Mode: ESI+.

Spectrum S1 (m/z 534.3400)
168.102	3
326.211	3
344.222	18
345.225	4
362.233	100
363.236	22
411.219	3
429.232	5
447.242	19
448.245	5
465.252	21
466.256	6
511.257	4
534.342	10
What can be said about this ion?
Unknown. Elutes at 231 s.

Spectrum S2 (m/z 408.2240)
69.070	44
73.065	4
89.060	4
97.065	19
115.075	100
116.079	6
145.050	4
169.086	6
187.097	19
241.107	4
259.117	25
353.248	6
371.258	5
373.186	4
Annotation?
Likely formula C18H30O9 ([M+NH4]+, ion C18H34NO9+). Elutes at 222 s.
Annotated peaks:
  373.186 = C18H29O8+ (loss of H2O + NH3)
  259.117 = C12H19O6+ (loss of C6H15NO3)
  187.097 = C9H15O4+
  169.086 = C9H13O3+
  115.075 = C6H11O2+
  97.065 = C6H9O+
  89.060 = C4H9O2+
  69.070 = C5H9+

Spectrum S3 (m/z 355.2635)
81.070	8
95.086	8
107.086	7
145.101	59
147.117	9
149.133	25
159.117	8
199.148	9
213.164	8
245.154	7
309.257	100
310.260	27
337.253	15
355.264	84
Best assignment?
Composition C24H35O2+; not identified further. Likely class: Steroids and steroid derivatives. Possibly formed in the source. Elutes at 284 s.
Annotated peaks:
  355.264 = C24H35O2+ precursor
  337.253 = C24H33O+ (loss of H2O)
  309.257 = C23H33+ (loss of CH2O2)
  245.154 = C16H21O2+ (loss of C8H14)
  213.164 = C16H21+ (loss of C8H14O2)
  199.148 = C15H19+ (loss of C9H16O2)
  159.117 = C12H15+ (loss of C12H20O2)
  149.133 = C11H17+
  147.117 = C11H15+
  145.101 = C11H13+
  107.086 = C8H11+
  95.086 = C7H11+
  81.070 = C6H9+

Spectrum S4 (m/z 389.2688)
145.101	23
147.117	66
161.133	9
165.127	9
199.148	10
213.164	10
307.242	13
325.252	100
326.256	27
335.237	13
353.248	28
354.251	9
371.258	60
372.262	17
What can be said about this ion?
Composition C24H37O4+; not identified further. Likely class: Steroids and steroid derivatives. Elutes at 287 s.
Annotated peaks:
  371.258 = C24H35O3+ (loss of H2O)
  353.248 = C24H33O2+ (loss of 2 H2O)
  335.237 = C24H31O+ (loss of 3 H2O)
  325.252 = C23H33O+ (loss of CH2O2 + H2O)
  307.242 = C23H31+ (loss of CH6O4)
  213.164 = C16H21+ (loss of C8H16O4)
  199.148 = C15H19+ (loss of C9H18O4)
  165.127 = C11H17O+
  161.133 = C12H17+
  147.117 = C11H15+
  145.101 = C11H13+

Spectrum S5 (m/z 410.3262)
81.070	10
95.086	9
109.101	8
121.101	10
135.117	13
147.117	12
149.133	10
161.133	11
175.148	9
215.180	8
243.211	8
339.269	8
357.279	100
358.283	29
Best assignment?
Level 2: Deoxycholic acid | C24H40O4 | [M+NH4]+ | CC(CCC(=O)O)C1CCC2C3CCC4CC(O)CCC4(C)C3CC(O)C12C Ambiguous: ChenoDeoxyCholic acid (CC(CCC(=O)O)C1CCC2C3C(O)CC4CC(O)CCC4(C)C3CCC12C) fits too. Belongs to Lipids and lipid-like molecules / Steroids and steroid derivatives. Elutes at 279 s.
Annotated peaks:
  357.279 = C24H37O2+ (loss of 2 H2O + NH3)
  339.269 = C24H35O+ (loss of H9NO3)
  215.180 = C16H23+ (loss of C8H21NO4)
  175.148 = C13H19+
  161.133 = C12H17+
  149.133 = C11H17+
  147.117 = C11H15+
  135.117 = C10H15+
  121.101 = C9H13+
  109.101 = C8H13+
  95.086 = C7H11+
  81.070 = C6H9+

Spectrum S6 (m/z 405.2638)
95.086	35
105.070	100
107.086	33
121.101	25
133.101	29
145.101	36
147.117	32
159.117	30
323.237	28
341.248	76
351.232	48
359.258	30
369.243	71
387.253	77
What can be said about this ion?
Composition C24H37O5+; not identified further. Likely class: Steroids and steroid derivatives. Elutes at 250 s.
Annotated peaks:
  387.253 = C24H35O4+ (loss of H2O)
  369.243 = C24H33O3+ (loss of 2 H2O)
  359.258 = C23H35O3+ (loss of CH2O2)
  351.232 = C24H31O2+ (loss of 3 H2O)
  341.248 = C23H33O2+ (loss of CH2O2 + H2O)
  323.237 = C23H31O+ (loss of CH6O4)
  159.117 = C12H15+
  147.117 = C11H15+
  145.101 = C11H13+
  133.101 = C10H13+
  121.101 = C9H13+
  107.086 = C8H11+
  105.070 = C8H9+
  95.086 = C7H11+

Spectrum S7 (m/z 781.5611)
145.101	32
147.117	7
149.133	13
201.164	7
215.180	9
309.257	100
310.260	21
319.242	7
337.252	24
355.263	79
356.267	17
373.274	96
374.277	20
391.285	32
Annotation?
Composition C48H77O8+; not identified further. Likely class: Steroids and steroid derivatives. Elutes at 284 s.
Annotated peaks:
  391.285 = C24H39O4+
  373.274 = C24H37O3+
  355.263 = C24H35O2+
  337.252 = C24H33O+
  319.242 = C24H31+
  309.257 = C23H33+
  215.180 = C16H23+
  201.164 = C15H21+
  149.133 = C11H17+
  147.117 = C11H15+
  145.101 = C11H13+

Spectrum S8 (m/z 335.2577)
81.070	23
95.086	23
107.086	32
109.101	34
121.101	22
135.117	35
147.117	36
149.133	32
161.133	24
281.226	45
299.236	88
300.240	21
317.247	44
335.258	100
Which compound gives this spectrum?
Tentative: 11-Keto-pregnanediol (C21H34O3, [M+H]+), CC(O)C1CCC2C3CCC4CC(O)CCC4(C)C3C(=O)CC12C, or a close isomer. Compound class: Lipids and lipid-like molecules / Steroids and steroid derivatives. Elutes at 257 s.
Annotated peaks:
  335.258 = C21H35O3+ precursor
  317.247 = C21H33O2+ (loss of H2O)
  299.236 = C21H31O+ (loss of 2 H2O)
  281.226 = C21H29+ (loss of 3 H2O)
  161.133 = C12H17+ (loss of C9H18O3)
  149.133 = C11H17+ (loss of C10H18O3)
  147.117 = C11H15+ (loss of C10H20O3)
  135.117 = C10H15+
  121.101 = C9H13+
  109.101 = C8H13+
  107.086 = C8H11+
  95.086 = C7H11+

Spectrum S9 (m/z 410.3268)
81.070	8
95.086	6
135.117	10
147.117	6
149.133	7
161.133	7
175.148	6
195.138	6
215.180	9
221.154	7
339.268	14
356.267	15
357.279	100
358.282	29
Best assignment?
[M+NH4]+ of Deoxycholic acid (C24H40O4); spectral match. CC(CCC(=O)O)C1CCC2C3CCC4CC(O)CCC4(C)C3CC(O)C12C Alternative with the same formula: ChenoDeoxyCholic acid (CC(CCC(=O)O)C1CCC2C3C(O)CC4CC(O)CCC4(C)C3CCC12C). Belongs to Lipids and lipid-like molecules > Steroids and steroid derivatives. Elutes at 297 s.
Annotated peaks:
  357.279 = C24H37O2+ (loss of 2 H2O + NH3)
  339.268 = C24H35O+ (loss of H9NO3)
  221.154 = C14H21O2+ (loss of C10H23NO2)
  215.180 = C16H23+ (loss of C8H21NO4)
  195.138 = C12H19O2+
  175.148 = C13H19+
  161.133 = C12H17+
  149.133 = C11H17+
  147.117 = C11H15+
  135.117 = C10H15+
  95.086 = C7H11+
  81.070 = C6H9+

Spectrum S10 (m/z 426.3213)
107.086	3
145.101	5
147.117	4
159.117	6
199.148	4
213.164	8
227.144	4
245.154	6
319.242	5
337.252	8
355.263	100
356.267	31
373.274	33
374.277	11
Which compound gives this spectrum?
Neutral formula C24H40O5 ([M+NH4]+); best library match cholic acid, SMILES CC(CCC(=O)O)C1CCC2C3C(O)CC4CC(O)CCC4(C)C3CC(O)C12C. Class: Lipids and lipid-like molecules > Steroids and steroid derivatives. Elutes at 256 s.
Annotated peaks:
  373.274 = C24H37O3+ (loss of 2 H2O + NH3)
  355.263 = C24H35O2+ (loss of H9NO3)
  337.252 = C24H33O+ (loss of H11NO4)
  227.144 = C16H19O+ (loss of C8H25NO4)
  213.164 = C16H21+
  199.148 = C15H19+
  159.117 = C12H15+
  147.117 = C11H15+
  145.101 = C11H13+
  107.086 = C8H11+

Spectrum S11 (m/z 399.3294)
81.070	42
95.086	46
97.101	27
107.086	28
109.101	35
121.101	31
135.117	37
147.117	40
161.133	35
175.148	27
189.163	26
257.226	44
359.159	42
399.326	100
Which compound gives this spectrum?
Composition C27H43O2+; not identified further. Likely class: Steroids and steroid derivatives. Elutes at 305 s.
Structure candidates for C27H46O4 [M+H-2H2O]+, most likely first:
  3beta,7beta-Dihydroxy-5beta-cholestan-26-oic acid, CC(CCCC(C)C1CCC2C3C(O)CC4CC(O)CCC4(C)C3CCC12C)C(=O)O: 6%
  3beta,12alpha-Dihydroxy-5beta-cholestan-26-oic acid, CC(CCCC(C)C1CCC2C3CCC4CC(O)CCC4(C)C3CC(O)C12C)C(=O)O: 5%
  CC(CCCC(C)C1C(O)CC2C3CCC4CC(O)CCC4(C)C3CCC21C)C(=O)O (in silico): 4%
  7beta-isopropylchenodeoxycholic acid, CC(CCC(=O)O)C1CCC2C3C(CCC12C)C1(C)CCC(O)CC1CC3(O)C(C)C: 3%
  CC(C)CCCC(C(=O)O)C1C(O)CC2C3CCC4CC(O)CCC4(C)C3CCC21C: 3%
  not listed: 79%
Annotated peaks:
  399.326 = C27H43O2+ precursor
  257.226 = C19H29+ (loss of C8H14O2)
  189.163 = C14H21+
  175.148 = C13H19+
  161.133 = C12H17+
  147.117 = C11H15+
  135.117 = C10H15+
  121.101 = C9H13+
  109.101 = C8H13+
  107.086 = C8H11+
  97.101 = C7H13+
  95.086 = C7H11+
  81.070 = C6H9+

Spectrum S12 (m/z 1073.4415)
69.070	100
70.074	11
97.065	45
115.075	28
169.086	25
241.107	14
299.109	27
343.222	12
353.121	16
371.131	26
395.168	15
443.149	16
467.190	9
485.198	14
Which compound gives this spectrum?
Not annotated. Elutes at 316 s.

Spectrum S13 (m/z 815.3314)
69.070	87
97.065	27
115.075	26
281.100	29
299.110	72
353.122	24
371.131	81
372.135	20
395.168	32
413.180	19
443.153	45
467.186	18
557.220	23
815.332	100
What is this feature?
Unassigned. Elutes at 304 s.

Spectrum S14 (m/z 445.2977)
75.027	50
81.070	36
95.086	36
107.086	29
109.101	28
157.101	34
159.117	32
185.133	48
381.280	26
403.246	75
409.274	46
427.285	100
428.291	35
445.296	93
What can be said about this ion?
Composition C27H41O5+; not identified further. Elutes at 213 s.
Annotated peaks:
  445.296 = C27H41O5+ precursor
  427.285 = C27H39O4+ (loss of H2O)
  409.274 = C27H37O3+ (loss of 2 H2O)
  403.246 = C24H35O5+ (loss of C3H6)
  381.280 = C26H37O2+ (loss of CH2O2 + H2O)
  185.133 = C14H17+
  159.117 = C12H15+
  157.101 = C12H13+
  109.101 = C8H13+
  107.086 = C8H11+
  95.086 = C7H11+
  81.070 = C6H9+

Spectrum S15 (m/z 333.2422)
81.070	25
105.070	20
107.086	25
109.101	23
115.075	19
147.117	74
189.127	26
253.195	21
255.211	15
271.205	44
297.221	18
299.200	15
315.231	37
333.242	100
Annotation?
Likely formula C21H32O3 ([M+H]+, ion C21H33O3+). Likely class: Steroids and steroid derivatives. Elutes at 276 s.
Structure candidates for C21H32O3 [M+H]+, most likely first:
  Alfaxalone, CC(=O)C1CCC2C3CCC4CC(O)CCC4(C)C3C(=O)CC12C: 30%
  CC(=O)C1=CCC2C3CCC4CC(O)C(O)CC4(C)C3CCC12C: 13%
  21-Hydroxypregnenolone, CC12CCC(O)CC1=CCC1C2CCC2(C)C(C(=O)CO)CCC12: 12%
  CC(=O)C1CCC2C3CC(O)=C4CC(O)CCC4(C)C3CCC12C: 8%
  not listed: 37%
Annotated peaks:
  333.242 = C21H33O3+ precursor
  315.231 = C21H31O2+ (loss of H2O)
  299.200 = C20H27O2+ (loss of CH6O)
  297.221 = C21H29O+ (loss of 2 H2O)
  271.205 = C19H27O+ (loss of C2H6O2)
  255.211 = C19H27+ (loss of C2H6O3)
  253.195 = C19H25+ (loss of C2H8O3)
  189.127 = C13H17O+ (loss of C8H16O2)
  147.117 = C11H15+ (loss of C10H18O3)
  115.075 = C6H11O2+
  109.101 = C8H13+
  107.086 = C8H11+
  105.070 = C8H9+
  81.070 = C6H9+

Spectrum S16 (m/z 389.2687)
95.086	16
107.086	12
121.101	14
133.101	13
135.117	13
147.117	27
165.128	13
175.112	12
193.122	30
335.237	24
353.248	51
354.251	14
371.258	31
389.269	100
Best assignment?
Composition C24H37O4+; not identified further. Likely class: Steroids and steroid derivatives. Elutes at 256 s.
Annotated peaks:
  389.269 = C24H37O4+ precursor
  371.258 = C24H35O3+ (loss of H2O)
  353.248 = C24H33O2+ (loss of 2 H2O)
  335.237 = C24H31O+ (loss of 3 H2O)
  193.122 = C12H17O2+ (loss of C12H20O2)
  175.112 = C12H15O+
  165.128 = C11H17O+
  147.117 = C11H15+
  135.117 = C10H15+
  133.101 = C10H13+
  121.101 = C9H13+
  107.086 = C8H11+
  95.086 = C7H11+

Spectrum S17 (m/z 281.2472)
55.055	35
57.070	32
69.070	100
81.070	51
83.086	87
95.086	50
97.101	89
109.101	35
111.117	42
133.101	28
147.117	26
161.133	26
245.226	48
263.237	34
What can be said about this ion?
Composition C18H33O2+; not identified further. Likely class: Fatty Acyls. Elutes at 317 s.
Annotated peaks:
  263.237 = C18H31O+ (loss of H2O)
  245.226 = C18H29+ (loss of 2 H2O)
  147.117 = C11H15+ (loss of C7H18O2)
  133.101 = C10H13+ (loss of C8H20O2)
  111.117 = C8H15+ (loss of C10H18O2)
  109.101 = C8H13+ (loss of C10H20O2)
  97.101 = C7H13+ (loss of C11H20O2)
  95.086 = C7H11+ (loss of C11H22O2)
  83.086 = C6H11+ (loss of C12H22O2)
  81.070 = C6H9+
  69.070 = C5H9+
  57.070 = C4H9+
  55.055 = C4H7+

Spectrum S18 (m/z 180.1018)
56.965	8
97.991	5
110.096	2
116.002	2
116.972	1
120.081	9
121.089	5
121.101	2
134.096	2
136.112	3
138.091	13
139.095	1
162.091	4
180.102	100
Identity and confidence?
Composition C10H14NO2+; not identified further. Elutes at 270 s.
Annotated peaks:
  180.102 = C10H14NO2+ precursor
  162.091 = C10H12NO+ (loss of H2O)
  138.091 = C8H12NO+ (loss of C2H2O)
  136.112 = C9H14N+ (loss of CO2)
  134.096 = C9H12N+ (loss of CH2O2)
  121.101 = C9H13+ (loss of CHNO2)
  121.089 = C8H11N+•
  120.081 = C8H10N+ (loss of C2H4O2)
  110.096 = C7H12N+ (loss of C3H2O2)

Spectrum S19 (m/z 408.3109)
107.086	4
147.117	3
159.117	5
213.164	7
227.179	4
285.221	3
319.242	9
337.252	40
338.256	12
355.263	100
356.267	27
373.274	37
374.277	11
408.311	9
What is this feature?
Composition C24H42NO4+; not identified further. Likely class: Steroids and steroid derivatives. Elutes at 298 s.
Annotated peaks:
  408.311 = C24H42NO4+ precursor
  373.274 = C24H37O3+ (loss of H2O + NH3)
  355.263 = C24H35O2+ (loss of 2 H2O + NH3)
  337.252 = C24H33O+ (loss of H9NO3)
  319.242 = C24H31+ (loss of H11NO4)
  213.164 = C16H21+ (loss of C8H21NO4)
  159.117 = C12H15+

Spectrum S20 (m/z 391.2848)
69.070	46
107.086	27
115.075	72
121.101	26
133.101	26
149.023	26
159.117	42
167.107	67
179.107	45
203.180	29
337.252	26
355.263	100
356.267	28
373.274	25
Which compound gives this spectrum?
Composition C24H39O4+; not identified further. Likely class: Steroids and steroid derivatives. Elutes at 229 s.
Annotated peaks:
  373.274 = C24H37O3+ (loss of H2O)
  355.263 = C24H35O2+ (loss of 2 H2O)
  337.252 = C24H33O+ (loss of 3 H2O)
  203.180 = C15H23+ (loss of C9H16O4)
  179.107 = C11H15O2+
  167.107 = C10H15O2+
  159.117 = C12H15+
  149.023 = C8H5O3+
  133.101 = C10H13+
  121.101 = C9H13+
  115.075 = C6H11O2+
  107.086 = C8H11+
  69.070 = C5H9+

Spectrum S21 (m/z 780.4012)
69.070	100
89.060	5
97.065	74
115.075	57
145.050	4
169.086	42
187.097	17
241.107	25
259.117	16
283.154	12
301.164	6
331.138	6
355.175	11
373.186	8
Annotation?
No annotation. Elutes at 305 s.

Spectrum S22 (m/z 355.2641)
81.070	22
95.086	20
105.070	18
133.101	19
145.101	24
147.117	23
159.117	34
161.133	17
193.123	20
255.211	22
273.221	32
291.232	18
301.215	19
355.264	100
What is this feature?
Composition C24H35O2+; not identified further. Likely class: Steroids and steroid derivatives. Elutes at 254 s.
Annotated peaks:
  355.264 = C24H35O2+ precursor
  301.215 = C20H29O2+ (loss of C4H6)
  291.232 = C19H31O2+ (loss of C5H4)
  273.221 = C19H29O+ (loss of C5H6O)
  255.211 = C19H27+ (loss of C5H8O2)
  193.123 = C12H17O2+ (loss of C12H18)
  161.133 = C12H17+ (loss of C12H18O2)
  159.117 = C12H15+ (loss of C12H20O2)
  147.117 = C11H15+
  145.101 = C11H13+
  133.101 = C10H13+
  105.070 = C8H9+
  95.086 = C7H11+
  81.070 = C6H9+

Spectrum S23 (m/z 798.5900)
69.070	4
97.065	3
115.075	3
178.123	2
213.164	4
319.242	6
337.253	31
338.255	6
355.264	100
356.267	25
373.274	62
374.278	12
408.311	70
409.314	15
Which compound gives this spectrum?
Composition C48H80NO8+; not identified further. This ion alone may not settle the call. Elutes at 300 s.
Annotated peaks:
  408.311 = C24H42NO4+
  373.274 = C24H37O3+
  355.264 = C24H35O2+
  337.253 = C24H33O+
  319.242 = C24H31+
  69.070 = C5H9+

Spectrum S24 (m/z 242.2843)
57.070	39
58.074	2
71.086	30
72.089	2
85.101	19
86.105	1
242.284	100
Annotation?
Composition C16H36N+; not identified further. Likely class: Organonitrogen compounds. Elutes at 315 s.
Annotated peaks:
  242.284 = C16H36N+ precursor
  85.101 = C6H13+ (loss of C10H23N)
  71.086 = C5H11+ (loss of C11H25N)
  57.070 = C4H9+ (loss of C12H27N)

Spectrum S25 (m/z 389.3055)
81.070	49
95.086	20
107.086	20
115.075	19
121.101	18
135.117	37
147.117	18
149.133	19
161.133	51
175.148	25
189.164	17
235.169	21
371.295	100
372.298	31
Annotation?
Composition C25H41O3+; not identified further. Likely class: Steroids and steroid derivatives. Elutes at 306 s.
Structure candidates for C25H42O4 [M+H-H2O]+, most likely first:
  Methyl Deoxycholate, COC(=O)CCC(C)C1CCC2C3CCC4CC(O)CCC4(C)C3CC(O)C12C: 23%
  COC1CCC2(C)C(CCC3C2CC(O)C2(C)C(C(C)CCC(=O)O)CCC32)C1: 3%
  not listed: 74%
Annotated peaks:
  371.295 = C25H39O2+ (loss of H2O)
  235.169 = C15H23O2+ (loss of C10H18O)
  189.164 = C14H21+
  175.148 = C13H19+
  161.133 = C12H17+
  149.133 = C11H17+
  147.117 = C11H15+
  135.117 = C10H15+
  121.101 = C9H13+
  115.075 = C6H11O2+
  107.086 = C8H11+
  95.086 = C7H11+
  81.070 = C6H9+

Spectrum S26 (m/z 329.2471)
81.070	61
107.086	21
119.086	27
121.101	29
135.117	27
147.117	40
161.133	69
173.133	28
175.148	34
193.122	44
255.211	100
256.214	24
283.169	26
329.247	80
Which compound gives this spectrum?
Composition C22H33O2+; not identified further. Likely class: Steroids and steroid derivatives. Elutes at 237 s.
Annotated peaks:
  329.247 = C22H33O2+ precursor
  255.211 = C19H27+ (loss of C3H6O2)
  193.122 = C12H17O2+ (loss of C10H16)
  175.148 = C13H19+ (loss of C9H14O2)
  173.133 = C13H17+ (loss of C9H16O2)
  161.133 = C12H17+ (loss of C10H16O2)
  147.117 = C11H15+ (loss of C11H18O2)
  135.117 = C10H15+ (loss of C12H18O2)
  121.101 = C9H13+
  119.086 = C9H11+
  107.086 = C8H11+
  81.070 = C6H9+

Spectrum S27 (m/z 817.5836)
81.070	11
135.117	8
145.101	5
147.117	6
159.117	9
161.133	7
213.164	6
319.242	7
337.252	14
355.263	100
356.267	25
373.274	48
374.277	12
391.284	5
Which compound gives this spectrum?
Composition C48H81O10+; not identified further. Likely class: Steroids and steroid derivatives. Elutes at 224 s.
Structure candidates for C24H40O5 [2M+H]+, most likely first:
  cholic acid, CC(CCC(=O)O)C1CCC2C3C(O)CC4CC(O)CCC4(C)C3CC(O)C12C: 30%
  not listed: 70%
Annotated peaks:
  391.284 = C24H39O4+
  373.274 = C24H37O3+
  355.263 = C24H35O2+
  337.252 = C24H33O+
  319.242 = C24H31+
  213.164 = C16H21+
  161.133 = C12H17+
  159.117 = C12H15+
  147.117 = C11H15+
  145.101 = C11H13+
  135.117 = C10H15+
  81.070 = C6H9+

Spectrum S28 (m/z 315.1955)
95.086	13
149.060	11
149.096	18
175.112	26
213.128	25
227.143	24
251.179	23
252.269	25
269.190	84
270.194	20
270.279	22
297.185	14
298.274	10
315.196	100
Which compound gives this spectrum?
Composition C20H27O3+; not identified further. Elutes at 244 s.
Annotated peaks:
  315.196 = C20H27O3+ precursor
  297.185 = C20H25O2+ (loss of H2O)
  269.190 = C19H25O+ (loss of CH2O2)
  251.179 = C19H23+ (loss of CH2O2 + H2O)
  227.143 = C16H19O+ (loss of C4H8O2)
  213.128 = C15H17O+ (loss of C5H10O2)
  175.112 = C12H15O+ (loss of C8H12O2)
  149.096 = C10H13O+ (loss of C10H14O2)
  149.060 = C9H9O2+ (loss of C11H18O)
  95.086 = C7H11+

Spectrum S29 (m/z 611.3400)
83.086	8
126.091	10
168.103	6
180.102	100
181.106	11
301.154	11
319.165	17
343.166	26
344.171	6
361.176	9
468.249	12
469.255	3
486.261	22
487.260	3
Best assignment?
Likely formula C33H46N4O7 ([M+H]+, ion C33H47N4O7+). Likely class: Tetrapyrroles and derivatives. Elutes at 241 s.
Annotated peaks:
  468.249 = C26H34N3O5+ (loss of C7H13NO2)
  361.176 = C19H25N2O5+
  343.166 = C19H23N2O4+
  319.165 = C17H23N2O4+
  301.154 = C17H21N2O3+
  180.102 = C10H14NO2+
  168.103 = C9H14NO2+
  126.091 = C7H12NO+
  83.086 = C6H11+

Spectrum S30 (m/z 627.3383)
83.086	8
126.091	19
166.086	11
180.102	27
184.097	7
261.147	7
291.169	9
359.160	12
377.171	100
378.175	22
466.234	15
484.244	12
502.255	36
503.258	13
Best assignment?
Likely formula C33H46N4O8 ([M+H]+, ion C33H47N4O8+). Likely class: Tetrapyrroles and derivatives. Elutes at 220 s.
Annotated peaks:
  502.255 = C26H36N3O7+ (loss of C7H11NO)
  484.244 = C26H34N3O6+ (loss of C7H13NO2)
  466.234 = C26H32N3O5+ (loss of C7H15NO3)
  377.171 = C19H25N2O6+
  359.160 = C19H23N2O5+
  291.169 = C16H23N2O3+
  184.097 = C9H14NO3+
  180.102 = C10H14NO2+
  166.086 = C9H12NO2+
  126.091 = C7H12NO+
  83.086 = C6H11+

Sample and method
Source: Rattus norvegicus
Instrument: Q Exactive
Study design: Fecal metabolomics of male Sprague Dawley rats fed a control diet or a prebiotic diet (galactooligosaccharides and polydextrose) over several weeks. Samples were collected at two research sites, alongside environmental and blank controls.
Sample: material: feces
Data set: ONR RatStudy
Keywords: Sleep Deprivation
